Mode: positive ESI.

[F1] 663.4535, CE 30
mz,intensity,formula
495.2659,100,C30H40O4P+
551.3289,57,C34H48O4P+
439.2039,25,C26H32O4P+
607.3884,22,C38H56O4P+
496.2686,6,
663.4630,5,
383.1404,5,C22H24O4P+
552.3304,3,
495.1967,2,
Annotation: [M+H]+, C42H63O4P, CC(C)(C)c1ccc(OP(=O)(Oc2ccc(C(C)(C)C)cc2C(C)(C)C)Oc2ccc(C(C)(C)C)cc2C(C)(C)C)c(C(C)(C)C)c1, Tris(2,4-di-tert-butylphenyl)phosphate [level 2]. Class: Organic phosphoric acids and derivatives. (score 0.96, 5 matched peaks). Observed at 16.7 min.

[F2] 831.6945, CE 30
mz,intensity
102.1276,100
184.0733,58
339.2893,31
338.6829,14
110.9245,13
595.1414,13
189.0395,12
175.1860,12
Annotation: Not annotated. Observed at 16.7 min.

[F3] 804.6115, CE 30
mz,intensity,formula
184.0732,100,C5H15NO4P+
606.5543,29,
121.0556,4,
589.8405,4,
185.0784,3,
Annotation: Ion formula C44H87NO9P+; adduct and structure open. Class: Glycerophospholipids. Observed at 16.7 min.

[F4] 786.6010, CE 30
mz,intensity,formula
184.0733,100,C5H15NO4P+
645.5817,16,C42H77O4+
86.0963,3,
Annotation: Ion formula C44H85NO8P+; adduct and structure open. Class: Glycerophospholipids. Observed at 16.7 min.

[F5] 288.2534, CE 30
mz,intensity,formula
106.0860,100,C4H12NO2+
88.0756,53,C4H10NO+
227.2011,25,C14H27O2+
288.2544,17,C16H34NO3+ (precursor)
189.2301,9,
238.2483,9,
113.0594,9,C6H9O2+
107.0887,8,
Annotation: Lauryl diethanolamide, CCCCCCCCCCCC(=O)N(CCO)CCO or a close isomer (C16H33NO3, [M+H]+). Class: Fatty Acyls. Observed at 16.7 min.
Ranked candidates for C16H33NO3 [M+H]+: Lauryl diethanolamide, CCCCCCCCCCCC(=O)N(CCO)CCO 0.16; something else 0.84

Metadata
Organism or sample type: Caenorhabditis elegans
Acquired on: Thermo Orbitrap ID-X Tribrid
Sample: genotype: osm-8(dr170) ptr-23(dr180) double mutant; material: whole worms (day 1 adults); method: positive mode lipidomics, C18; medium: NGM plates with OP50, 51 mM NaCl; time: day 1 adult; sample source: C.Elegans tissue
Data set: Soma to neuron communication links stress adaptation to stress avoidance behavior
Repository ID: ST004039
